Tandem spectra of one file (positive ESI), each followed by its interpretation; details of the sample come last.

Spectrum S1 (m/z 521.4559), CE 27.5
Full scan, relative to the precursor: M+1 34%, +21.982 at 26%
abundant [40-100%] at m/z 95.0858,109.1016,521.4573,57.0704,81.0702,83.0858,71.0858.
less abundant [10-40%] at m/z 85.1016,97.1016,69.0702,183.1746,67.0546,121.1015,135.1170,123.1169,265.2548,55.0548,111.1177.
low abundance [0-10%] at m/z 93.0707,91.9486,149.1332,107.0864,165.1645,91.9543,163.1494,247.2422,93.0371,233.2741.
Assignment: Ion C33H61O4+, likely [M+H-H2O]+ of C33H62O5; structure open. (p = 0.91). RT = 1115 s

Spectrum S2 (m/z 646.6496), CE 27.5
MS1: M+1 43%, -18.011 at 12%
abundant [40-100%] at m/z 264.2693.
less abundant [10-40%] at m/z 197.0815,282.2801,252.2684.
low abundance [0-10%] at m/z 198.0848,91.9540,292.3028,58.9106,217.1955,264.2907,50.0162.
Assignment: Lipid: Cer 18:1;O2/25:0 (C43H85NO3, [M+H-H2O]+). RT = 1103 s

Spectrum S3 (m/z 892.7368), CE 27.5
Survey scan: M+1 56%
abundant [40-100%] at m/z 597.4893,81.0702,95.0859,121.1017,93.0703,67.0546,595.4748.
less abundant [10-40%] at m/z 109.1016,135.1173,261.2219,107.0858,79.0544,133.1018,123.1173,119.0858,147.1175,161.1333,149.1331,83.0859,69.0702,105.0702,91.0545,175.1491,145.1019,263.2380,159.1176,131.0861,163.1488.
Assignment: Level 3: TG 54:8 | C57H94O6 | [M+NH4]+. Sum composition; the individual chains are not resolved. RT = 1128 s

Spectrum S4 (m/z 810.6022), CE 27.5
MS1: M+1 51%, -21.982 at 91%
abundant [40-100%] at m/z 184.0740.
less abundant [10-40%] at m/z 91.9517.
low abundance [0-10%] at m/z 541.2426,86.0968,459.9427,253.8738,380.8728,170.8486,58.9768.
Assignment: [M+H]+ of PC 38:4, C46H84NO8P (rule-based lipid annotation). RT = 1096 s

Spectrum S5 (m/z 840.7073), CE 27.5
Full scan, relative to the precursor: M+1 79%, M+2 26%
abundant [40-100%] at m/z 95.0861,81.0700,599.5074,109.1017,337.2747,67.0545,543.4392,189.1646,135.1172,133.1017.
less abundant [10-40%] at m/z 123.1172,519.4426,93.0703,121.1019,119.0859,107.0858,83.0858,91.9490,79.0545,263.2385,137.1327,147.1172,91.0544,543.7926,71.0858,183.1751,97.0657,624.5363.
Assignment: Lipid: TG 50:6 (C53H90O6, [M+NH4]+). RT = 1117 s

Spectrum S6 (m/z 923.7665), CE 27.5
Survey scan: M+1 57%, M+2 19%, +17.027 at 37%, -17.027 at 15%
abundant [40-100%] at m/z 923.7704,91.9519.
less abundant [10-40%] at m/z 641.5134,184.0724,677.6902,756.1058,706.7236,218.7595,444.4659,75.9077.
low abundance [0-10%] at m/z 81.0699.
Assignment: No confident match or formula. RT = 1131 s

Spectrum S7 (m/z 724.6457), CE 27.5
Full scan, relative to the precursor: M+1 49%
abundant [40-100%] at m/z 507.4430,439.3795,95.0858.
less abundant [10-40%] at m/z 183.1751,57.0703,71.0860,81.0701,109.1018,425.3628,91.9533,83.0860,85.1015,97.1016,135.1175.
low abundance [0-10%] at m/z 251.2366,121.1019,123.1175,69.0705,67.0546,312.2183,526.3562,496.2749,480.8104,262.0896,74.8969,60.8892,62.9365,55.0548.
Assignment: Level 3: TG 41:1 | C44H82O6 | [M+NH4]+. RT = 1092 s

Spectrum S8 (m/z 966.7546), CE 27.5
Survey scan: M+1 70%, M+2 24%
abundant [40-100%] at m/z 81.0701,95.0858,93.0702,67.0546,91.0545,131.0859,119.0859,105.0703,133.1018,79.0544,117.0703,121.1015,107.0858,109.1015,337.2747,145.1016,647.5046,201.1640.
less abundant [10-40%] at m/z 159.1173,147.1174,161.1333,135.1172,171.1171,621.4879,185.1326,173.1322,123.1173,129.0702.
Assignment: Ion C63H100NO6+, likely [M+NH4]+ of C63H96O6; structure open. (p = 0.99). RT = 1114 s

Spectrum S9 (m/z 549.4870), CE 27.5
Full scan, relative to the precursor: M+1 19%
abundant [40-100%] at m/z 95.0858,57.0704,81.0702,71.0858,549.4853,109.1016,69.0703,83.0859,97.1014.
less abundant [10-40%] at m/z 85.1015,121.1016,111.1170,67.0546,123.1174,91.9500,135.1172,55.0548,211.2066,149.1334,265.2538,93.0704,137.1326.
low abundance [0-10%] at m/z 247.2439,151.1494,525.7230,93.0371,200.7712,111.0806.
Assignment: Ion C35H65O4+, likely [M+H-H2O]+ of C35H66O5; structure open. (p = 0.95). RT = 1120 s

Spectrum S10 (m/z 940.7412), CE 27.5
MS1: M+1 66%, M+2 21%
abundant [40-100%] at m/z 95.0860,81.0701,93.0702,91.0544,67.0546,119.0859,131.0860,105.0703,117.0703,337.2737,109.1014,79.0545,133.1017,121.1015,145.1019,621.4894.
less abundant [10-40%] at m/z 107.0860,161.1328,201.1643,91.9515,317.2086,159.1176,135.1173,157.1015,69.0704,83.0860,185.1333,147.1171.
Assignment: Ion formula probably C61H98NO6+. RT = 1095 s

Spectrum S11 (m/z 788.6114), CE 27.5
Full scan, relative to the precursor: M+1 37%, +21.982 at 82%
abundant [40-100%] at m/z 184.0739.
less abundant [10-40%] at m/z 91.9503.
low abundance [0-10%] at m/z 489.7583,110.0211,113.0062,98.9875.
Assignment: [M+H]+ of PC 36:1, C44H86NO8P (rule-based lipid annotation). Sum composition; the individual chains are not resolved. RT = 1131 s

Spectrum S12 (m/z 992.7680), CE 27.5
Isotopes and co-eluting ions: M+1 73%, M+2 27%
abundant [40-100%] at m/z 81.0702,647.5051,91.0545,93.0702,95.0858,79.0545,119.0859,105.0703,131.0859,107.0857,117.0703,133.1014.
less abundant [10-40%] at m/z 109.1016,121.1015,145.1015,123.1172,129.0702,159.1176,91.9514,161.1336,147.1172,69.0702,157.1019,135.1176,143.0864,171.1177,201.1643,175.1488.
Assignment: Lipid: TG 62:14 (C65H98O6, [M+NH4]+). RT = 1133 s

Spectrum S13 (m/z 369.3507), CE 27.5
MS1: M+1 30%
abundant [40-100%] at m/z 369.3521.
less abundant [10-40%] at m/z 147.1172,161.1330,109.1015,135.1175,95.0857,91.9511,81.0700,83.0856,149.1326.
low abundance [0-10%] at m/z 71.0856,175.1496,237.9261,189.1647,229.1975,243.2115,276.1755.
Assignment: Ion formula C27H45+; adduct and structure open. (p = 1.00). RT = 1106 s

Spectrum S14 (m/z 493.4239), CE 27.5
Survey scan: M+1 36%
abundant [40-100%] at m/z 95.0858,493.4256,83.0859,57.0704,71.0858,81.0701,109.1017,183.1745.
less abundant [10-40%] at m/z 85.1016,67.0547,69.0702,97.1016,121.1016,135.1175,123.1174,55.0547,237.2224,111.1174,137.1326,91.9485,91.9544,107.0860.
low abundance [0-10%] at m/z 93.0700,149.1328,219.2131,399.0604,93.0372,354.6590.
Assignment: Ion formula probably C31H57O4+. RT = 1117 s

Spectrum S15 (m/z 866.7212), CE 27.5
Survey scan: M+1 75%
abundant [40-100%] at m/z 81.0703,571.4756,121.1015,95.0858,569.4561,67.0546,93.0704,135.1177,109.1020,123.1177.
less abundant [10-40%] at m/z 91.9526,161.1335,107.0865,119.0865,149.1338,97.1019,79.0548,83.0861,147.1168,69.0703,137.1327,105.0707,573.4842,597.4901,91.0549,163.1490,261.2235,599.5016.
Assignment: Lipid: TG 52:7 (C55H92O6, [M+NH4]+). RT = 1120 s

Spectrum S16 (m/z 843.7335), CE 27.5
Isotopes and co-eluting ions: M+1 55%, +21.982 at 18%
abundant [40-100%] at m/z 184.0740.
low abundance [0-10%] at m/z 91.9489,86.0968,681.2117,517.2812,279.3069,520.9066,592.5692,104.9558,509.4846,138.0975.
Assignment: [M+H]+ of SM 44:1;O2, C49H99N2O6P (rule-based lipid annotation). Sum composition; the individual chains are not resolved. RT = 1086 s

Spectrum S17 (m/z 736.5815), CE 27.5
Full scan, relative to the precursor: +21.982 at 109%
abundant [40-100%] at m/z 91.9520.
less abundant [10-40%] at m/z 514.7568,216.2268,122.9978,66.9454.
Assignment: Unknown. RT = 1124 s

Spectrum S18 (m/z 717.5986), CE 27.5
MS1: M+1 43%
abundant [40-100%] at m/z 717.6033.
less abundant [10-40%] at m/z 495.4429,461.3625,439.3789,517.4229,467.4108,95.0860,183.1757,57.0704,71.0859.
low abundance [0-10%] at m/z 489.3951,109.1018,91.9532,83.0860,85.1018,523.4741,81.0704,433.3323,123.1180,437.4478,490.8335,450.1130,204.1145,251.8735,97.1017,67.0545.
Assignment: Ion C43H82NaO6+, likely [M+Na]+ of C43H82O6; structure open. (p = 0.98). RT = 1131 s

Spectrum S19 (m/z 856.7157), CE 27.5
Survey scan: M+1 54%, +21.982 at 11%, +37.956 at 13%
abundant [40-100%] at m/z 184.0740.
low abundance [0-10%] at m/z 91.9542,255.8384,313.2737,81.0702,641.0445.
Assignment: [M+H]+ of PC O-42:2, C50H98NO7P (rule-based lipid annotation). RT = 1088 s

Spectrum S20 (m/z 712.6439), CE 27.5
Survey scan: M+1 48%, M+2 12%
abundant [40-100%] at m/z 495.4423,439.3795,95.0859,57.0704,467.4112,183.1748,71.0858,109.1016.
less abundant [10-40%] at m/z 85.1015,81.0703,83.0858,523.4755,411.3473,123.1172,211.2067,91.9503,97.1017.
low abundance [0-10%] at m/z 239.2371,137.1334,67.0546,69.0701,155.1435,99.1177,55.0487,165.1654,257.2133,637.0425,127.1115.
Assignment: Lipid: TG 40:0 (C43H82O6, [M+NH4]+). RT = 1130 s

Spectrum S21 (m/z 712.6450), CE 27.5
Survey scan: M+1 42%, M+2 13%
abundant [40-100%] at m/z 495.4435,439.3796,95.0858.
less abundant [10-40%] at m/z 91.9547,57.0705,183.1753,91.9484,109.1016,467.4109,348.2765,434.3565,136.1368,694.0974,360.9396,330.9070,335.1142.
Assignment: [M+NH4]+ of TG 40:0, C43H82O6 (rule-based lipid annotation). RT = 1109 s

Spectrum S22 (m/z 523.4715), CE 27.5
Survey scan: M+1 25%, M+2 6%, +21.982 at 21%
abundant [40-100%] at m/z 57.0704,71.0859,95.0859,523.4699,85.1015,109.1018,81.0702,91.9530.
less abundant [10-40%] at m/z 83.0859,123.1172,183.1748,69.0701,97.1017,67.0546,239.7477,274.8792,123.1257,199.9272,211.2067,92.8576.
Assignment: Ion C33H63O4+, likely [M+H-H2O]+ of C33H64O5; structure open. (p = 0.92). RT = 1134 s

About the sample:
Instrument: Thermo Q Exactive Orbitrap
Run type: pooled QC
Sample: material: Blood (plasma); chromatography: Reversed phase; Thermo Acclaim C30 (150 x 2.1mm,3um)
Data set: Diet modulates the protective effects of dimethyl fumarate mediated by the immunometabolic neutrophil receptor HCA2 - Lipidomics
